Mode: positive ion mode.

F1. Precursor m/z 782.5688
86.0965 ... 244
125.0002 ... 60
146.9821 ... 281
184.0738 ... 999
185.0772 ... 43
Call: Ion formula C42H82NNaO8P+; adduct and structure open. Eluted at 333 s.
Peak assignments: 86.0965 C5H12N+ | 146.9821 C2H5NaO4P+

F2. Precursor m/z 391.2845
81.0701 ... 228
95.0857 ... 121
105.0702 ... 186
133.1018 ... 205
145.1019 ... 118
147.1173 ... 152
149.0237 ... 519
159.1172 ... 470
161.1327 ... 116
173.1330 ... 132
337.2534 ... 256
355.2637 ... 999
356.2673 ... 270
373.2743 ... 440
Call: Ion formula C24H39O4+; adduct and structure open. Class: Steroids and steroid derivatives. Eluted at 241 s.
Peak assignments: 81.0701 C6H9+ | 95.0857 C7H11+ | 105.0702 C8H9+ | 133.1018 C10H13+ | 145.1019 C11H13+ | 147.1173 C11H15+ | 149.0237 C8H5O3+ | 159.1172 C12H15+ | 161.1327 C12H17+ | 173.1330 C13H17+ | 337.2534 C24H33O+ (3 H2O lost) | 355.2637 C24H35O2+ (2 H2O lost) | 373.2743 C24H37O3+ (H2O lost)

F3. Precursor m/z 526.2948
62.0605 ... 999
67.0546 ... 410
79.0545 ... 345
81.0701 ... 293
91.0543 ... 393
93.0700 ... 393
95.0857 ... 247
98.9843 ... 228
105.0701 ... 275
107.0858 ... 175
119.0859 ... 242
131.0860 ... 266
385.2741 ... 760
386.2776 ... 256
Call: Ion formula C27H45NO7P+; adduct and structure open. Eluted at 301 s.
Peak assignments: 62.0605 C2H8NO+ | 67.0546 C5H7+ | 79.0545 C6H7+ | 81.0701 C6H9+ | 91.0543 C7H7+ | 93.0700 C7H9+ | 95.0857 C7H11+ | 98.9843 H4O4P+ | 105.0701 C8H9+ | 107.0858 C8H11+ | 119.0859 C9H11+ | 131.0860 C10H11+ | 385.2741 C25H37O3+

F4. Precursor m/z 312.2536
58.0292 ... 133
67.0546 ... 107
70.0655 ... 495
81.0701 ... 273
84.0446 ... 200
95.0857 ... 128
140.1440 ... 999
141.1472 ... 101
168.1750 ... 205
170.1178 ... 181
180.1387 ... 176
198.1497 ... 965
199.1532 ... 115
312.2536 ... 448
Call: Ion formula probably C18H34NO3+. Eluted at 337 s.
Peak assignments: 58.0292 C2H4NO+ | 67.0546 C5H7+ | 70.0655 C4H8N+ | 81.0701 C6H9+ | 84.0446 C4H6NO+ | 95.0857 C7H11+ | 140.1440 C9H18N+ | 168.1750 C11H22N+ | 170.1178 C9H16NO2+ | 180.1387 C11H18NO+ | 198.1497 C11H20NO2+ | 312.2536 precursor

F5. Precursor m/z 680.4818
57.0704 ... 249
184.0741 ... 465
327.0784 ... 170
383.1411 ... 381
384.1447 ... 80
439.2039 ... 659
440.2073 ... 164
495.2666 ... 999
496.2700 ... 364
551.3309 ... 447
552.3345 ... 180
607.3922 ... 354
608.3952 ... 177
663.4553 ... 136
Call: Ion formula C42H67NO4P+; adduct and structure open. Eluted at 340 s.
Peak assignments: 57.0704 C4H9+ | 184.0741 C5H15NO4P+ | 327.0784 C18H16O4P+ | 383.1411 C22H24O4P+ | 439.2039 C26H32O4P+ | 495.2666 C30H40O4P+ | 551.3309 C34H48O4P+ | 607.3922 C38H56O4P+ (C4H11N lost) | 663.4553 C42H64O4P+ (NH3 lost)

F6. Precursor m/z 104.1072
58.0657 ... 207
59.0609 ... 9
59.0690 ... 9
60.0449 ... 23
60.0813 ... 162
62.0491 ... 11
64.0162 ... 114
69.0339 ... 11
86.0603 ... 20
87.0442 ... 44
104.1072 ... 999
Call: Ion formula C5H14NO+; adduct and structure open. May be an in-source fragment. Eluted at 313 s.
Peak assignments: 58.0657 C3H8N+ (C2H6O lost) | 60.0449 C2H6NO+ (C3H8 lost) | 60.0813 C3H10N+ (C2H4O lost) | 104.1072 precursor

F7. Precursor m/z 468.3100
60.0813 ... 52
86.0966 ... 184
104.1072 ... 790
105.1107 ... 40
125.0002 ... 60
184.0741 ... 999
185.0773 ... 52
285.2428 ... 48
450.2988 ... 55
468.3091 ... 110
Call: Lipid: LPC 14:0 (C22H46NO7P, [M+H]+). Eluted at 296 s.
Peak assignments: 60.0813 C3H10N+ | 86.0966 C5H12N+ | 104.1072 C5H14NO+ | 125.0002 C2H6O4P+ | 184.0741 C5H15NO4P+ | 285.2428 C17H33O3+ | 450.2988 C22H45NO6P+ (H2O lost) | 468.3091 precursor

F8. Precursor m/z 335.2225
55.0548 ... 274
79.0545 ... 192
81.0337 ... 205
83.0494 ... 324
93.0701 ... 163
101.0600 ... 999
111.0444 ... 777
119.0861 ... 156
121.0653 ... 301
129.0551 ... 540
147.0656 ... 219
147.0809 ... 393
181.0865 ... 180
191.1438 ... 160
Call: Ion formula C20H31O4+; adduct and structure open. Eluted at 196 s.
Peak assignments: 55.0548 C4H7+ | 79.0545 C6H7+ | 81.0337 C5H5O+ | 83.0494 C5H7O+ | 93.0701 C7H9+ | 101.0600 C5H9O2+ | 111.0444 C6H7O2+ | 119.0861 C9H11+ | 121.0653 C8H9O+ | 129.0551 C6H9O3+ | 147.0656 C6H11O4+ | 147.0809 C10H11O+ | 181.0865 C10H13O3+ | 191.1438 C13H19O+

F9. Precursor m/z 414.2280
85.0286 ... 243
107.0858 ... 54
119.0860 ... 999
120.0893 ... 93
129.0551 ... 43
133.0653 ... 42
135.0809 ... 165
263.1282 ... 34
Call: Ion formula C24H32NO5+; adduct and structure open. Eluted at 317 s.
Peak assignments: 85.0286 C4H5O2+ | 107.0858 C8H11+ | 119.0860 C9H11+ | 129.0551 C6H9O3+ | 133.0653 C9H9O+ | 135.0809 C9H11O+

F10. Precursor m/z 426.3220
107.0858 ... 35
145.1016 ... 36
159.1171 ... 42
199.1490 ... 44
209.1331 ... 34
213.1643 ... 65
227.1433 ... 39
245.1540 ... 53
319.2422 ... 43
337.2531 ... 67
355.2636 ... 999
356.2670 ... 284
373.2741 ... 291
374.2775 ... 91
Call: Level 2: cholic acid | C24H40O5 | [M+NH4]+ | CC(CCC(=O)O)C1CCC2C3C(O)CC4CC(O)CCC4(C)C3CC(O)C12C. Eluted at 255 s.
Peak assignments: 107.0858 C8H11+ | 145.1016 C11H13+ | 159.1171 C12H15+ | 199.1490 C15H19+ | 209.1331 C16H17+ | 213.1643 C16H21+ | 227.1433 C16H19O+ | 337.2531 C24H33O+ (H11NO4 lost) | 355.2636 C24H35O2+ (H9NO3 lost) | 373.2741 C24H37O3+ (2 H2O + NH3 lost)

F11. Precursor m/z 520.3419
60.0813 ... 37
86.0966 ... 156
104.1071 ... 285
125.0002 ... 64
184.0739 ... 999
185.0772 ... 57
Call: Level 3: LPC 18:2 | C26H50NO7P | [M+H]+. Double-bond position and branching are not determined. Eluted at 299 s.
Peak assignments: 86.0966 C5H12N+ | 104.1071 C5H14NO+ | 125.0002 C2H6O4P+ | 184.0739 C5H15NO4P+

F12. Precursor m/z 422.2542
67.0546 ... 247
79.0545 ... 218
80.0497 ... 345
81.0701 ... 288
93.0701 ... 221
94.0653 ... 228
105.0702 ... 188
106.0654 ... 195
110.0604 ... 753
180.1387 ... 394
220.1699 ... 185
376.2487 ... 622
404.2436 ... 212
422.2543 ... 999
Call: Ion formula C23H36NO6+; adduct and structure open. Eluted at 338 s.
Peak assignments: 67.0546 C5H7+ | 79.0545 C6H7+ | 80.0497 C5H6N+ | 81.0701 C6H9+ | 93.0701 C7H9+ | 94.0653 C6H8N+ | 105.0702 C8H9+ | 106.0654 C7H8N+ | 110.0604 C6H8NO+ | 180.1387 C11H18NO+ | 220.1699 C14H22NO+ | 376.2487 C22H34NO4+ (CH2O2 lost) | 404.2436 C23H34NO5+ (H2O lost) | 422.2543 precursor

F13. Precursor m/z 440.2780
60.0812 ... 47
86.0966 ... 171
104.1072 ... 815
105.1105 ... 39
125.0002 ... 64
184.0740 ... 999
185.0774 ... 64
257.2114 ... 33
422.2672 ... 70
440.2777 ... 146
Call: LPC 12:0, C20H42NO7P, [M+H]+; lysophosphatidylcholine by its class-specific fragments. Eluted at 260 s.
Peak assignments: 60.0812 C3H10N+ | 86.0966 C5H12N+ | 104.1072 C5H14NO+ | 125.0002 C2H6O4P+ | 184.0740 C5H15NO4P+ | 422.2672 C20H41NO6P+ (H2O lost) | 440.2777 precursor

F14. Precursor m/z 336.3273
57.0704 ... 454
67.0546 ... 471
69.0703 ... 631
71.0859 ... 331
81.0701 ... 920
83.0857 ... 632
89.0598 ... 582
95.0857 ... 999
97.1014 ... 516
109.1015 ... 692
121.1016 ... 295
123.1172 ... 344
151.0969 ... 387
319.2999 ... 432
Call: Ion C22H42NO+, likely [M+H]+ of C22H41NO; structure open. Eluted at 331 s.
Peak assignments: 57.0704 C4H9+ | 67.0546 C5H7+ | 69.0703 C5H9+ | 71.0859 C5H11+ | 81.0701 C6H9+ | 83.0857 C6H11+ | 95.0857 C7H11+ | 97.1014 C7H13+ | 109.1015 C8H13+ | 121.1016 C9H13+ | 123.1172 C9H15+ | 319.2999 C22H39O+ (NH3 lost)

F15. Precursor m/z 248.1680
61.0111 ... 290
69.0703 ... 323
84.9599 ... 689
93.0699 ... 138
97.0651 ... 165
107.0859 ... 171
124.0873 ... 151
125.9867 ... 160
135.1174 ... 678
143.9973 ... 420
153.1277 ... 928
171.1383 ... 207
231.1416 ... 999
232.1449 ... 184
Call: Ion formula C12H26NO2S+; adduct and structure open. Eluted at 208 s.
Peak assignments: 61.0111 C2H5S+ | 69.0703 C5H9+ | 93.0699 C7H9+ | 97.0651 C6H9O+ | 107.0859 C8H11+ | 135.1174 C10H15+ | 153.1277 C10H17O+ (C2H9NOS lost) | 171.1383 C10H19O2+ (C2H7NS lost) | 231.1416 C12H23O2S+ (NH3 lost)

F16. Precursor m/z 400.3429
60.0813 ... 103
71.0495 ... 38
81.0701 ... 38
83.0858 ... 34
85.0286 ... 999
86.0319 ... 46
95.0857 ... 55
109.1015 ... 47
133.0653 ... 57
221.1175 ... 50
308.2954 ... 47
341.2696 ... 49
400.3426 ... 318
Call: CAR 16:0, C23H45NO4, [M+H]+; acylcarnitine by its class-specific fragments. Eluted at 326 s.
Peak assignments: 60.0813 C3H10N+ | 85.0286 C4H5O2+ | 95.0857 C7H11+ | 109.1015 C8H13+ | 133.0653 C9H9O+ | 308.2954 C20H38NO+ (C3H8O3 lost) | 341.2696 C20H37O4+ (C3H9N lost) | 400.3426 precursor

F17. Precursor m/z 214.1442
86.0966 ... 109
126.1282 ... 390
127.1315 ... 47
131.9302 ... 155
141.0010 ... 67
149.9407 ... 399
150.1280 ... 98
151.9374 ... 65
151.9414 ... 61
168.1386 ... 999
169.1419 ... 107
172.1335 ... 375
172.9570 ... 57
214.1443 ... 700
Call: Ion C11H20NO3+, likely [M+H]+ of C11H19NO3; structure open. Eluted at 199 s.
Possible structures for C11H19NO3 [M+H]+ (probability): 4-methyl-2-[[(Z)-4-oxopent-2-en-2-yl]amino]pentanoic acid, CC(=O)C=C(C)NC(CC(C)C)C(=O)O (29%) | CCC(C)C(NC(C)=CC(C)=O)C(=O)O (in silico) (3%) | none of these (68%)
Peak assignments: 86.0966 C5H12N+ | 126.1282 C8H16N+ (C3H4O3 lost) | 150.1280 C10H16N+ (CH2O2 + H2O lost) | 168.1386 C10H18NO+ (CH2O2 lost) | 172.1335 C9H18NO2+ (C2H2O lost) | 214.1443 precursor

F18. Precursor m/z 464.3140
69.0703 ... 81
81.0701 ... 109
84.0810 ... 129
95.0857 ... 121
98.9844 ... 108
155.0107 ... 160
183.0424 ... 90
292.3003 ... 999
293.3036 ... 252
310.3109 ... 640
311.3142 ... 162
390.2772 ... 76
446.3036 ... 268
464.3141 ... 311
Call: Ion C23H47NO6P+, likely [M+H]+ of C23H46NO6P; structure open. Eluted at 314 s.
Possible structures for C23H46NO6P [M+H]+ (probability): CCCCCC=CCC=CCCCCCCCCNCCOP(=O)(O)OCC(O)CO (in silico) (13%) | none of these (87%)
Peak assignments: 69.0703 C5H9+ | 81.0701 C6H9+ | 84.0810 C5H10N+ | 95.0857 C7H11+ | 98.9844 H4O4P+ | 155.0107 C3H8O5P+ | 183.0424 C5H12O5P+ | 292.3003 C20H38N+ | 310.3109 C20H40NO+ | 390.2772 C20H41NO4P+ (C3H6O2 lost) | 446.3036 C23H45NO5P+ (H2O lost) | 464.3141 precursor

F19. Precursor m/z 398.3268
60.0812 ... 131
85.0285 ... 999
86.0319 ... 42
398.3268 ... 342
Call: Ion formula C23H44NO4+; adduct and structure open. Eluted at 305 s.
Peak assignments: 60.0812 C3H10N+ | 85.0285 C4H5O2+ | 398.3268 precursor

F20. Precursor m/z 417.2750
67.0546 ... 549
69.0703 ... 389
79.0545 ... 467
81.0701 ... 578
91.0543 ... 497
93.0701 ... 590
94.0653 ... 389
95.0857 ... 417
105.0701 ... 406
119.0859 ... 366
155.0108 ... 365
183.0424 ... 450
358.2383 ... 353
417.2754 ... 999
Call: Ion formula C24H37N2O4+; adduct and structure open. This ion alone may not settle the call. Eluted at 337 s.
Peak assignments: 67.0546 C5H7+ | 69.0703 C5H9+ | 79.0545 C6H7+ | 81.0701 C6H9+ | 91.0543 C7H7+ | 93.0701 C7H9+ | 94.0653 C6H8N+ | 95.0857 C7H11+ | 105.0701 C8H9+ | 119.0859 C9H11+ | 358.2383 C22H32NO3+ (C2H5NO lost) | 417.2754 precursor

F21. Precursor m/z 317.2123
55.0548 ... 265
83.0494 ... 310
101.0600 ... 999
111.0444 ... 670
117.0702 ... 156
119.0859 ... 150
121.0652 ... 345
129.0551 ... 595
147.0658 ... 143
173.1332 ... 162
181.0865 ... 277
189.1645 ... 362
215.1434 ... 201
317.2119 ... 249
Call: Ion formula C20H29O3+; adduct and structure open. Eluted at 197 s.
Peak assignments: 55.0548 C4H7+ | 83.0494 C5H7O+ | 101.0600 C5H9O2+ | 111.0444 C6H7O2+ | 117.0702 C9H9+ | 119.0859 C9H11+ | 121.0652 C8H9O+ | 129.0551 C6H9O3+ | 173.1332 C13H17+ | 181.0865 C10H13O3+ | 189.1645 C14H21+ | 215.1434 C15H19O+ | 317.2119 precursor

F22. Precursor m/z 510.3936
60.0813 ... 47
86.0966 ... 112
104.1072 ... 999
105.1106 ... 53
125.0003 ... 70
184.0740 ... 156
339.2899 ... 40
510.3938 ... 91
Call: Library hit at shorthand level: LPC O-18:0 | C26H56NO6P | [M+H]+. Eluted at 329 s.
Peak assignments: 60.0813 C3H10N+ | 86.0966 C5H12N+ | 104.1072 C5H14NO+ | 125.0003 C2H6O4P+ | 184.0740 C5H15NO4P+ | 510.3938 precursor

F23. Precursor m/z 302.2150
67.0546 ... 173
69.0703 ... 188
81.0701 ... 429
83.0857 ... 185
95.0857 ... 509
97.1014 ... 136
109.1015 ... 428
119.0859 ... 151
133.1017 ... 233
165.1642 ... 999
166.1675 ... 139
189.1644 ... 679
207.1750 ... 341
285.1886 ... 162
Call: Ion formula probably C16H32NO2S+. Eluted at 265 s.
Peak assignments: 67.0546 C5H7+ | 69.0703 C5H9+ | 81.0701 C6H9+ | 83.0857 C6H11+ | 95.0857 C7H11+ | 97.1014 C7H13+ | 109.1015 C8H13+ | 119.0859 C9H11+ | 133.1017 C10H13+ | 165.1642 C12H21+ | 189.1644 C14H21+ | 207.1750 C14H23O+ (C2H9NOS lost) | 285.1886 C16H29O2S+ (NH3 lost)

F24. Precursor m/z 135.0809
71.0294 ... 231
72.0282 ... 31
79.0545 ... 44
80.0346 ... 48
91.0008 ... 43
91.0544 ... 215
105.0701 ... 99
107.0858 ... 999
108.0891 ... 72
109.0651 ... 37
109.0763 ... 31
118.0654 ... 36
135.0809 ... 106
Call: Ion C9H11O+, likely [M+H]+ of C9H10O; structure open. Eluted at 242 s.
Possible structures for C9H10O [M+H]+ (probability): 2,4-Dimethylbenzaldehyde, Cc1ccc(C=O)c(C)c1 (22%) | 3,4-Dimethylbenzaldehyde, Cc1ccc(C=O)cc1C (9%) | 3,5-Dimethylbenzaldehyde, Cc1cc(C)cc(C=O)c1 (5%) | 2,3-Dimethylbenzaldehyde, Cc1cccc(C=O)c1C (4%) | none of these (60%)
Peak assignments: 79.0545 C6H7+ (C3H4O lost) | 91.0544 C7H7+ (C2H4O lost) | 105.0701 C8H9+ (CH2O lost) | 107.0858 C8H11+ (CO lost) | 135.0809 precursor

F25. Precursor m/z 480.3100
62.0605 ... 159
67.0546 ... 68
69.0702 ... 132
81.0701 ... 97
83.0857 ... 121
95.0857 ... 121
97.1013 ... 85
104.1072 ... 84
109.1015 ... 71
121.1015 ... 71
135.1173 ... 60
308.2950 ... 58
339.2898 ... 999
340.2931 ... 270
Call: Level 3: LPE 18:1 | C23H46NO7P | [M+H]+. The chain is known only by its carbons and double bonds. Eluted at 308 s.
Peak assignments: 62.0605 C2H8NO+ | 67.0546 C5H7+ | 69.0702 C5H9+ | 81.0701 C6H9+ | 83.0857 C6H11+ | 95.0857 C7H11+ | 97.1013 C7H13+ | 109.1015 C8H13+ | 121.1015 C9H13+ | 135.1173 C10H15+ | 308.2950 C20H38NO+ | 339.2898 C21H39O3+

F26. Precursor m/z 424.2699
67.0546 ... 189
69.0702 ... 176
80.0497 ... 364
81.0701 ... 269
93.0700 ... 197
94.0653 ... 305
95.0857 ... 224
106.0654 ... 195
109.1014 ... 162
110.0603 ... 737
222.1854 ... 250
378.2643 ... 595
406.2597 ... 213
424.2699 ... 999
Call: Ion formula probably C23H38NO6+. Eluted at 343 s.
Peak assignments: 67.0546 C5H7+ | 69.0702 C5H9+ | 80.0497 C5H6N+ | 81.0701 C6H9+ | 93.0700 C7H9+ | 94.0653 C6H8N+ | 95.0857 C7H11+ | 106.0654 C7H8N+ | 109.1014 C8H13+ | 110.0603 C6H8NO+ | 222.1854 C14H24NO+ | 378.2643 C22H36NO4+ (CH2O2 lost) | 406.2597 C23H36NO5+ (H2O lost) | 424.2699 precursor

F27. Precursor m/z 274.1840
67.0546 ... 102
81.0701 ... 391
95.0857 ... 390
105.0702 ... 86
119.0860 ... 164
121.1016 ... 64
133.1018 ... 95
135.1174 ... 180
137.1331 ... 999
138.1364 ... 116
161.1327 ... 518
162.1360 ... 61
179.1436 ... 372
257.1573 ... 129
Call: Ion formula C14H28NO2S+; adduct and structure open. Eluted at 230 s.
Peak assignments: 67.0546 C5H7+ | 81.0701 C6H9+ | 95.0857 C7H11+ | 105.0702 C8H9+ | 119.0860 C9H11+ | 121.1016 C9H13+ | 133.1018 C10H13+ | 135.1174 C10H15+ | 137.1331 C10H17+ | 161.1327 C12H17+ | 179.1436 C12H19O+ (C2H9NOS lost) | 257.1573 C14H25O2S+ (NH3 lost)

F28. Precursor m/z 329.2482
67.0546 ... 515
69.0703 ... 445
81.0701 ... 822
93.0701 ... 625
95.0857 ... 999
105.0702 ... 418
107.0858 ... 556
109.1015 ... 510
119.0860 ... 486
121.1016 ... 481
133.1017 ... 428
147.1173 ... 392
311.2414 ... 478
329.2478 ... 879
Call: Ion formula C22H33O2+; adduct and structure open. Eluted at 337 s.
Peak assignments: 67.0546 C5H7+ | 69.0703 C5H9+ | 81.0701 C6H9+ | 93.0701 C7H9+ | 95.0857 C7H11+ | 105.0702 C8H9+ | 107.0858 C8H11+ | 109.1015 C8H13+ | 119.0860 C9H11+ | 121.1016 C9H13+ | 133.1017 C10H13+ | 147.1173 C11H15+ | 329.2478 precursor

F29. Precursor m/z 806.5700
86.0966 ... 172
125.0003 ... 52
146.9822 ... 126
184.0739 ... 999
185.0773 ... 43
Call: [M+H]+ of PC 38:6, C46H80NO8P. Eluted at 333 s.
Peak assignments: 86.0966 C5H12N+ | 125.0003 C2H6O4P+ | 184.0739 C5H15NO4P+

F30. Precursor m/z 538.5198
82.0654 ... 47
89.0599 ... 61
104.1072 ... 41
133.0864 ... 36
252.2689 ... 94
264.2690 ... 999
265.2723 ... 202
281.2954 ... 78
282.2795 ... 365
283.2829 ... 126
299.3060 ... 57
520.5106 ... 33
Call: [M+H]+ of Cer 18:1;O2/16:0, C34H67NO3 (rule-based lipid annotation). Eluted at 341 s.
Peak assignments: 82.0654 C5H8N+ | 252.2689 C17H34N+ | 264.2690 C18H34N+ | 282.2795 C18H36NO+

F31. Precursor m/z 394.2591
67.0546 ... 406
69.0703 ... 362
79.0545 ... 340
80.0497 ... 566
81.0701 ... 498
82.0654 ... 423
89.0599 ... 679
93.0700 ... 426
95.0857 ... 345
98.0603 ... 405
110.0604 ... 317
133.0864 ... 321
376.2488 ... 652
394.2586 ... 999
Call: Ion formula C22H36NO5+; adduct and structure open. Eluted at 339 s.
Peak assignments: 67.0546 C5H7+ | 69.0703 C5H9+ | 79.0545 C6H7+ | 80.0497 C5H6N+ | 81.0701 C6H9+ | 82.0654 C5H8N+ | 93.0700 C7H9+ | 95.0857 C7H11+ | 98.0603 C5H8NO+ | 110.0604 C6H8NO+ | 376.2488 C22H34NO4+ (H2O lost) | 394.2586 precursor

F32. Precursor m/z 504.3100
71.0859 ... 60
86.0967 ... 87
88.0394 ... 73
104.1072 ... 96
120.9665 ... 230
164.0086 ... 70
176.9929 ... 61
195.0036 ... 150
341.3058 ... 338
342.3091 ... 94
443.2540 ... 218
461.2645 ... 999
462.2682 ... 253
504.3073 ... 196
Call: [M+Na]+ of LPE 18:0, C23H48NO7P. Eluted at 321 s.
Peak assignments: 71.0859 C5H11+ | 86.0967 C5H12N+ | 88.0394 C3H6NO2+ | 104.1072 C5H14NO+ | 164.0086 C2H8NNaO4P+ | 176.9929 C3H7NaO5P+ | 195.0036 C3H9NaO6P+ | 341.3058 C21H41O3+ | 443.2540 C21H41NaO6P+ (C2H7NO lost) | 461.2645 C21H43NaO7P+ (C2H5N lost) | 504.3073 precursor

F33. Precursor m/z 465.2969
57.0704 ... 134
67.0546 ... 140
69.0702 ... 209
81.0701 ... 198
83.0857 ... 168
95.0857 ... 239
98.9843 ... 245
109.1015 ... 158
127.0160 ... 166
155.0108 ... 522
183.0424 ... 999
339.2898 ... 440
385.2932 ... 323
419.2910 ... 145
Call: Ion C23H46O7P+, likely [M+H]+ of C23H45O7P; structure open. Eluted at 342 s.
Possible structures for C23H45O7P [M+H]+ (probability): CCCCCCCCC=CCCCCCCCC(=O)OCC(O)COP(=O)(O)OCC (51%) | CCCCCCCCC=CCCCCCCCC(=O)OCC(O)COP(=O)(OC)OC (10%) | none of these (39%)
Peak assignments: 57.0704 C4H9+ | 67.0546 C5H7+ | 69.0702 C5H9+ | 81.0701 C6H9+ | 83.0857 C6H11+ | 95.0857 C7H11+ | 98.9843 H4O4P+ | 109.1015 C8H13+ | 127.0160 C2H8O4P+ | 155.0108 C3H8O5P+ | 183.0424 C5H12O5P+ | 339.2898 C21H39O3+

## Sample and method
Species: Mus musculus
MS platform: Q Exactive
Study design: Mice were raised for 10 weeks under normal oxygen or intermittent hypoxia.
Material: aorta
Data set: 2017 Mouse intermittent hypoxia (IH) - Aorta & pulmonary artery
Tags: intermittent hypoxia, Pulmonary Artery, Aorta
